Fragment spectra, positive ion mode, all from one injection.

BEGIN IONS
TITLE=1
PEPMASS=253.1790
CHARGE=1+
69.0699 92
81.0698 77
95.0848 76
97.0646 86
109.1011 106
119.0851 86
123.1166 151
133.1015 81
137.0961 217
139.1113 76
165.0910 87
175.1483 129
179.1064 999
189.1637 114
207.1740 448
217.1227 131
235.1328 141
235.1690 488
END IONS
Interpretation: Likely formula C15H24O3 ([M+H]+, ion C15H25O3+). (p = 0.92). tR 12.0 min.
Peaks:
235.1690 C15H23O2+
207.1740 C14H23O+
189.1637 C14H21+
179.1064 C11H15O2+
175.1483 C13H19+
165.0910 C10H13O2+
139.1113 C9H15O+
137.0961 C9H13O+
133.1015 C10H13+
123.1166 C9H15+
119.0851 C9H11+
109.1011 C8H13+
97.0646 C6H9O+
95.0848 C7H11+
81.0698 C6H9+
69.0699 C5H9+

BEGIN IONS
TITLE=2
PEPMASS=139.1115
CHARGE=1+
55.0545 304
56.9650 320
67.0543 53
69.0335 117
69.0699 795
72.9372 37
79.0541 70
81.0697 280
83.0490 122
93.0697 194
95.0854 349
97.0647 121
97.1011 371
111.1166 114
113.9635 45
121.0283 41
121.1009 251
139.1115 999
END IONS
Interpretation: The ion is C9H15O+. (p = 1.00). tR 11.9 min.
Peaks:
139.1115 C9H15O+ precursor
121.1009 C9H13+
111.1166 C8H15+
97.1011 C7H13+
97.0647 C6H9O+
95.0854 C7H11+
93.0697 C7H9+
83.0490 C5H7O+
81.0697 C6H9+
79.0541 C6H7+
69.0699 C5H9+
69.0335 C4H5O+
67.0543 C5H7+
55.0545 C4H7+

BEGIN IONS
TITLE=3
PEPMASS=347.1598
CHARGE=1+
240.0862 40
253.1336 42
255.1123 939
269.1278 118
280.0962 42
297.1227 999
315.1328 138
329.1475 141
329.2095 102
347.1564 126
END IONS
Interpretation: Likely formula C18H22N2O5 ([M+H]+, ion C18H23N2O5+). (p = 0.81). tR 11.7 min.
Peaks:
347.1564 C18H23N2O5+ precursor
315.1328 C17H19N2O4+
297.1227 C17H17N2O3+
280.0962 C17H14NO3+
269.1278 C16H17N2O2+
255.1123 C15H15N2O2+
253.1336 C16H17N2O+
240.0862 C11H14NO5+

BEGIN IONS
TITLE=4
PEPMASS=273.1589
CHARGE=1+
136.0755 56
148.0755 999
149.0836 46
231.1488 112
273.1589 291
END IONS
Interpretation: Ion formula probably C16H21N2O2+. Another ion of the same compound would help confirm this. (p = 0.77). tR 11.3 min.
Peaks:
273.1589 C16H21N2O2+ precursor
231.1488 C14H19N2O+
148.0755 C9H10NO+
136.0755 C8H10NO+

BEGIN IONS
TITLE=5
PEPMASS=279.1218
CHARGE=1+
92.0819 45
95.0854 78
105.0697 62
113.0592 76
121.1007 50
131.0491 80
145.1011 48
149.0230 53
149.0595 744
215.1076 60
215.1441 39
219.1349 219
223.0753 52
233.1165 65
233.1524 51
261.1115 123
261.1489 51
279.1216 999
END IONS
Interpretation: Likely formula C15H18O5 ([M+H]+, ion C15H19O5+). (p = 0.84). tR 12.1 min.
Peaks:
279.1216 C15H19O5+ precursor
261.1115 C15H17O4+
233.1165 C14H17O3+
149.0595 C9H9O2+
149.0230 C8H5O3+
145.1011 C11H13+
131.0491 C9H7O+
121.1007 C9H13+
113.0592 C6H9O2+
105.0697 C8H9+
95.0854 C7H11+
Ranked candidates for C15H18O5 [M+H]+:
0.15 CC(CC(=O)CC(C)c1ccc(C(=O)O)cc1)C(=O)O (in silico)
0.85 not listed

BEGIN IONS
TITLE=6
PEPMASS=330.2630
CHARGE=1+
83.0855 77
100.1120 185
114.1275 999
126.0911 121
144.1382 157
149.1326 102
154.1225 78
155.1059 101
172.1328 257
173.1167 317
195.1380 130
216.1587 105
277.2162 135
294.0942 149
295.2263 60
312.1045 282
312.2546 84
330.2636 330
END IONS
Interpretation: The ion is C18H36NO4+. (p = 0.99). tR 11.8 min.
Peaks:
330.2636 C18H36NO4+ precursor
295.2263 C18H31O3+
277.2162 C18H29O2+
216.1587 C11H22NO3+
173.1167 C9H17O3+
172.1328 C9H18NO2+
155.1059 C9H15O2+
154.1225 C9H16NO+
149.1326 C11H17+
144.1382 C8H18NO+
126.0911 C7H12NO+
114.1275 C7H16N+
100.1120 C6H14N+
83.0855 C6H11+

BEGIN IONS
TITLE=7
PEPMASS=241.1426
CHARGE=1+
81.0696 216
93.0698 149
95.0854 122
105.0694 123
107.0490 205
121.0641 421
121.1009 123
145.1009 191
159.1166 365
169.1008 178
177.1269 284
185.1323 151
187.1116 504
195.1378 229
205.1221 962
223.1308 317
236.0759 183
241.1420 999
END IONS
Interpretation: Likely formula C13H20O4 ([M+H]+, ion C13H21O4+). (p = 0.77). tR 11.5 min.
Peaks:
241.1420 C13H21O4+ precursor
205.1221 C13H17O2+
195.1378 C12H19O2+
187.1116 C13H15O+
177.1269 C12H17O+
169.1008 C13H13+
159.1166 C12H15+
145.1009 C11H13+
121.1009 C9H13+
121.0641 C8H9O+
107.0490 C7H7O+
105.0694 C8H9+
95.0854 C7H11+
93.0698 C7H9+
81.0696 C6H9+

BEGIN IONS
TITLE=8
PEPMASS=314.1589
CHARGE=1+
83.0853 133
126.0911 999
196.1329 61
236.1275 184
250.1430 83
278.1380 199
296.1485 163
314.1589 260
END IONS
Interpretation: The ion is C15H24NO6+. Likely class: Carboxylic acids and derivatives. (p = 0.97). tR 11.3 min.
Peaks:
314.1589 C15H24NO6+ precursor
296.1485 C15H22NO5+
278.1380 C15H20NO4+
250.1430 C14H20NO3+
236.1275 C13H18NO3+
196.1329 C11H18NO2+
126.0911 C7H12NO+
83.0853 C6H11+

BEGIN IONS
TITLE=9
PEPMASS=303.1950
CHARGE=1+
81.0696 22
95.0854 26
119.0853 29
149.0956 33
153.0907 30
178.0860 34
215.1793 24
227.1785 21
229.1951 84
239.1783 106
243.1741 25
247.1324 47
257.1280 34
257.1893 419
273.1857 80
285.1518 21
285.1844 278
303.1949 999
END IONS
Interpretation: Level 3: related to the [M+H]+ ion of Terrecyclic Acid, C=C1C(=O)CC2C3CCC(C(=O)O)C12CC3(C)C, with +C4H6 (+54.0470 Da). So [M+H]+ of C19H26O3. Treat the relationship as a lead only. tR 12.3 min.
Peaks:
303.1949 C19H27O3+ precursor
285.1844 C19H25O2+
257.1893 C18H25O+
247.1324 C15H19O3+
243.1741 C17H23O+
239.1783 C18H23+
229.1951 C17H25+
215.1793 C16H23+
153.0907 C9H13O2+
119.0853 C9H11+
95.0854 C7H11+

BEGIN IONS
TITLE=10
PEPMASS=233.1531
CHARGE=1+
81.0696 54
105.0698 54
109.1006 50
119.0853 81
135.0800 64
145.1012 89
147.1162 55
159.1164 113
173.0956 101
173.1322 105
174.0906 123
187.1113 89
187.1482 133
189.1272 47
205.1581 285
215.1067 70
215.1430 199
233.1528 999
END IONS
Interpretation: The ion is C15H21O2+. Likely class: Prenol lipids. Possibly formed in the source. (p = 1.00). tR 12.2 min.
Peaks:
233.1528 C15H21O2+ precursor
215.1430 C15H19O+
205.1581 C14H21O+
189.1272 C13H17O+
187.1482 C14H19+
187.1113 C13H15O+
173.1322 C13H17+
173.0956 C12H13O+
159.1164 C12H15+
147.1162 C11H15+
145.1012 C11H13+
135.0800 C9H11O+
119.0853 C9H11+
109.1006 C8H13+
105.0698 C8H9+
81.0696 C6H9+

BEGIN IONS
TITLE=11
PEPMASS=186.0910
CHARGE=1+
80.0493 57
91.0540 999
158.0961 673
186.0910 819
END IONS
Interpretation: The ion is C12H12NO+. (p = 1.00). tR 11.3 min.
Peaks:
186.0910 C12H12NO+ precursor
158.0961 C11H12N+
91.0540 C7H7+
80.0493 C5H6N+

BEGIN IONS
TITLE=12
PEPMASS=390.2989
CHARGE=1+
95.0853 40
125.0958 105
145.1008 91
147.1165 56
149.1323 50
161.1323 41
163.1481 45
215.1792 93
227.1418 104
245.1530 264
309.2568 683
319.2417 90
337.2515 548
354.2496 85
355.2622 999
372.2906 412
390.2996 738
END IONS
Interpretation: The ion is C24H40NO3+. Likely class: Steroids and steroid derivatives. (p = 0.98). tR 12.3 min.
Peaks:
390.2996 C24H40NO3+ precursor
372.2906 C24H38NO2+
355.2622 C24H35O2+
337.2515 C24H33O+
319.2417 C24H31+
309.2568 C23H33+
245.1530 C16H21O2+
215.1792 C16H23+
163.1481 C12H19+
161.1323 C12H17+
149.1323 C11H17+
147.1165 C11H15+
145.1008 C11H13+
125.0958 C8H13O+
95.0853 C7H11+

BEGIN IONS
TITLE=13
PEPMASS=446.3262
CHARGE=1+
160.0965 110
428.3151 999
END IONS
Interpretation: The ion is C27H44NO4+. Likely class: Steroids and steroid derivatives. (p = 1.00). tR 11.9 min.
Peaks:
428.3151 C27H42NO3+
160.0965 C7H14NO3+

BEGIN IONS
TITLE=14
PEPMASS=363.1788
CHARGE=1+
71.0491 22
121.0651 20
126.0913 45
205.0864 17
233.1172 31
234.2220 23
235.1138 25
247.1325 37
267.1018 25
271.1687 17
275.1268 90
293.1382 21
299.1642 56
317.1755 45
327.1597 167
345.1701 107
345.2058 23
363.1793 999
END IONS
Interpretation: Likely formula C20H26O6 ([M+H]+, ion C20H27O6+). (p = 0.92). tR 11.8 min.
Peaks:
363.1793 C20H27O6+ precursor
345.1701 C20H25O5+
327.1597 C20H23O4+
299.1642 C19H23O3+
293.1382 C16H21O5+
275.1268 C16H19O4+
271.1687 C18H23O2+
267.1018 C17H15O3+
247.1325 C15H19O3+
233.1172 C14H17O3+
205.0864 C12H13O3+
121.0651 C8H9O+
71.0491 C4H7O+

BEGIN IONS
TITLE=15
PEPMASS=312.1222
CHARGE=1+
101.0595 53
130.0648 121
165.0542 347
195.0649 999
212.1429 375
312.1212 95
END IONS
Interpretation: The ion is C18H18NO4+. (p = 0.93). tR 12.2 min.
Peaks:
312.1212 C18H18NO4+ precursor
212.1429 C15H18N+
195.0649 C10H11O4+
165.0542 C9H9O3+
130.0648 C9H8N+
101.0595 C5H9O2+

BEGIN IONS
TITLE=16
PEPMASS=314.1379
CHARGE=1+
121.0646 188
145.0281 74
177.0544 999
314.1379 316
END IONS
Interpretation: The ion is C18H20NO4+. Likely class: Phenols. (p = 1.00). tR 11.7 min.
Peaks:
314.1379 C18H20NO4+ precursor
177.0544 C10H9O3+
145.0281 C9H5O2+
121.0646 C8H9O+

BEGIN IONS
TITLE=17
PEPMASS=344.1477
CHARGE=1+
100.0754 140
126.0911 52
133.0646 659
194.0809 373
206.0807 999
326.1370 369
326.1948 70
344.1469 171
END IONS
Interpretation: Likely formula C19H21NO5 ([M+H]+, ion C19H22NO5+). (p = 0.90). tR 11.3 min.
Peaks:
344.1469 C19H22NO5+ precursor
326.1370 C19H20NO4+
206.0807 C11H12NO3+
194.0809 C10H12NO3+
133.0646 C9H9O+
126.0911 C7H12NO+
100.0754 C5H10NO+

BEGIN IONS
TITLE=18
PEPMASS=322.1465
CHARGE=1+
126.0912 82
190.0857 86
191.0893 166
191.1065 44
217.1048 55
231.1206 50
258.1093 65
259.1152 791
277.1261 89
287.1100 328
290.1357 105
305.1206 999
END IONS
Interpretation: Formula only (level 4): C17H23NO3S, [M+H]+. tR 11.5 min.
Peaks:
305.1206 C17H21O3S+
287.1100 C17H19O2S+
277.1261 C16H21O2S+
259.1152 C16H19OS+
231.1206 C15H19S+
217.1048 C14H17S+
191.1065 C12H15O2+
191.0893 C12H15S+
190.0857 C11H12NO2+
126.0912 C7H12NO+

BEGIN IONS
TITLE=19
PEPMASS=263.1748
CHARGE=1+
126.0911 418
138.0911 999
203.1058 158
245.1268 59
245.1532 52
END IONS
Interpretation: The ion is C15H23N2O2+. (p = 0.92). tR 11.9 min.
Peaks:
203.1058 C13H15O2+
138.0911 C8H12NO+
126.0911 C7H12NO+

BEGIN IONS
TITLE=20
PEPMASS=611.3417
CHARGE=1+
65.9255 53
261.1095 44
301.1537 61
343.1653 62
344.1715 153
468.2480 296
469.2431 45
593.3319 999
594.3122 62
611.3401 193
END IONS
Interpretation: Likely formula C33H46N4O7 ([M+H]+, ion C33H47N4O7+). Likely class: Tetrapyrroles and derivatives. (p = 0.91). tR 11.3 min.
Peaks:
611.3401 C33H47N4O7+ precursor
593.3319 C33H45N4O6+
469.2431 C25H33N4O5+
468.2480 C26H34N3O5+
344.1715 C19H24N2O4+•
343.1653 C19H23N2O4+
301.1537 C17H21N2O3+
Ranked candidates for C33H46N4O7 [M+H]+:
0.05 CCC1C(C=C2NC(Cc3[nH]c(CC4NC(=O)C(C(C)O)=C4C)c(C)c3CCC(=O)O)=C(CCC(=O)O)C2C)NC(=O)C1C
0.05 CC=C1C(O)NC(Cc2[nH]c(C=c3[nH]c(=C(O)C4NC(=O)C(C)C4CC)c(C)c3CCC(=O)O)c(CCC(=O)O)c2C)C1C
0.90 not listed

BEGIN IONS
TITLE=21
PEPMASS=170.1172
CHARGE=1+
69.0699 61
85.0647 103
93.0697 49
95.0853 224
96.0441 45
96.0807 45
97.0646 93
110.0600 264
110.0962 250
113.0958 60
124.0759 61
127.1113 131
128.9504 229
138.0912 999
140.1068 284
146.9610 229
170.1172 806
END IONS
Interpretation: The ion is C9H16NO2+. (p = 1.00). tR 11.6 min.
Peaks:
170.1172 C9H16NO2+ precursor
140.1068 C8H14NO+
138.0912 C8H12NO+
127.1113 C8H15O+
124.0759 C7H10NO+
113.0958 C7H13O+
110.0962 C7H12N+
110.0600 C6H8NO+
97.0646 C6H9O+
96.0807 C6H10N+
96.0441 C5H6NO+
95.0853 C7H11+
93.0697 C7H9+
85.0647 C5H9O+
69.0699 C5H9+

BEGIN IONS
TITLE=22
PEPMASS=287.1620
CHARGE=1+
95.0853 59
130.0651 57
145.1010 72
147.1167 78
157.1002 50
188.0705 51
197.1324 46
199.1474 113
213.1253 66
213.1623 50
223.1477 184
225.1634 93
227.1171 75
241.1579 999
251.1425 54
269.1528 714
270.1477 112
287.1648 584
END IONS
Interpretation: The ion is C18H23O3+. (p = 0.99). tR 11.6 min.
Peaks:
287.1648 C18H23O3+ precursor
269.1528 C18H21O2+
251.1425 C18H19O+
241.1579 C17H21O+
225.1634 C17H21+
223.1477 C17H19+
199.1474 C15H19+
197.1324 C15H17+
157.1002 C12H13+
147.1167 C11H15+
145.1010 C11H13+
95.0853 C7H11+

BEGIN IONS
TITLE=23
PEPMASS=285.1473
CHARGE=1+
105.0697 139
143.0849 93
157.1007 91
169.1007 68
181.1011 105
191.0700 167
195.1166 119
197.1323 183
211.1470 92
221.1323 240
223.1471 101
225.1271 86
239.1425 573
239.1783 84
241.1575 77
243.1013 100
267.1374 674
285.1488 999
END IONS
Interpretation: The ion is C18H21O3+. (p = 1.00). tR 12.1 min.
Peaks:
285.1488 C18H21O3+ precursor
267.1374 C18H19O2+
243.1013 C15H15O3+
241.1575 C17H21O+
239.1425 C17H19O+
225.1271 C16H17O+
223.1471 C17H19+
221.1323 C17H17+
211.1470 C16H19+
197.1323 C15H17+
195.1166 C15H15+
191.0700 C11H11O3+
181.1011 C14H13+
169.1007 C13H13+
157.1007 C12H13+
143.0849 C11H11+
105.0697 C8H9+

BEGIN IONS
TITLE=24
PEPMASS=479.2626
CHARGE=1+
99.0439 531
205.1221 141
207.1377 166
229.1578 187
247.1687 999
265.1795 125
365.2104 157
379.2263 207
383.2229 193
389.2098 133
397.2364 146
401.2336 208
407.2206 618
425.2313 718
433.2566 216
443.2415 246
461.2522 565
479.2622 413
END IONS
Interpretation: The ion is C26H39O8+. (p = 0.99). tR 12.3 min.
Peaks:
479.2622 C26H39O8+ precursor
461.2522 C26H37O7+
443.2415 C26H35O6+
433.2566 C25H37O6+
425.2313 C26H33O5+
407.2206 C26H31O4+
397.2364 C25H33O4+
389.2098 C26H29O3+
379.2263 C25H31O3+
365.2104 C24H29O3+
265.1795 C16H25O3+
247.1687 C16H23O2+
229.1578 C16H21O+
207.1377 C13H19O2+
205.1221 C13H17O2+
99.0439 C5H7O2+

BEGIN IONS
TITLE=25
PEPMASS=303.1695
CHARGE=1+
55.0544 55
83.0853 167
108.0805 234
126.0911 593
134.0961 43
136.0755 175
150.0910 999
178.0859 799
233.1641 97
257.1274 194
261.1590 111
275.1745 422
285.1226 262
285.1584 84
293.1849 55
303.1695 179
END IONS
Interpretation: The ion is C17H23N2O3+. (p = 0.99). tR 11.6 min.
Peaks:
303.1695 C17H23N2O3+ precursor
285.1584 C17H21N2O2+
275.1745 C16H23N2O2+
261.1590 C15H21N2O2+
257.1274 C15H17N2O2+
233.1641 C14H21N2O+
178.0859 C10H12NO2+
150.0910 C9H12NO+
136.0755 C8H10NO+
134.0961 C9H12N+
126.0911 C7H12NO+
108.0805 C7H10N+
83.0853 C6H11+
55.0544 C4H7+

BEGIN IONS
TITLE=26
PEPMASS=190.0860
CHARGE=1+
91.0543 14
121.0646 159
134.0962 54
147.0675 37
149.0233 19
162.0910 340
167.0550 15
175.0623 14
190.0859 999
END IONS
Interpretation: The ion is C11H12NO2+. (p = 1.00). tR 11.3 min.
Peaks:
190.0859 C11H12NO2+ precursor
162.0910 C10H12NO+
147.0675 C9H9NO+•
134.0962 C9H12N+
121.0646 C8H9O+
91.0543 C7H7+

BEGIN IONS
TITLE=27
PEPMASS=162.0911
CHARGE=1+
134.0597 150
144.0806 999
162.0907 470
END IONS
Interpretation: Likely formula C10H11NO ([M+H]+, ion C10H12NO+). (p = 0.98). tR 11.6 min.
Peaks:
162.0907 C10H12NO+ precursor
144.0806 C10H10N+
134.0597 C8H8NO+
Ranked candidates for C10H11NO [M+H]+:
0.16 Indole-3-ethanol, OCCc1c[nH]c2ccccc12
0.04 6-methyl-2,3-dihydro-1H-quinolin-4-one, Cc1ccc2c(c1)C(=O)CCN2
0.80 not listed

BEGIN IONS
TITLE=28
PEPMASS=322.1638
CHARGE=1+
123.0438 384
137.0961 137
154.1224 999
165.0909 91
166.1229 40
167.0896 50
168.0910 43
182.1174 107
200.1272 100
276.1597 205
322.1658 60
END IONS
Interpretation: Best formula C17H23NO5 as [M+H]+; not identified further. tR 11.4 min.
Peaks:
322.1658 C17H24NO5+ precursor
276.1597 C16H22NO3+
200.1272 C10H18NO3+
182.1174 C10H16NO2+
166.1229 C10H16NO+
165.0909 C10H13O2+
154.1224 C9H16NO+
137.0961 C9H13O+
123.0438 C7H7O2+

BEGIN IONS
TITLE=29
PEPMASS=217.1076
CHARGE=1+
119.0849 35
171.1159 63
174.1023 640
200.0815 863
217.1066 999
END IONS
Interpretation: Likely formula C11H12N4O ([M+H]+, ion C11H13N4O+). (p = 0.95). tR 12.2 min.
Peaks:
217.1066 C11H13N4O+ precursor
200.0815 C11H10N3O+
174.1023 C10H12N3+
119.0849 C9H11+

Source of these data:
Organism or sample type: Homo sapiens
Extract: wet
Treatment: vegan diet
Method: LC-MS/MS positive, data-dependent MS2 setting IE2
Material: stool
Study: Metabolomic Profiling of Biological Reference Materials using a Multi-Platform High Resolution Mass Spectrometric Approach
Keywords: Metabolomics, Biofluid
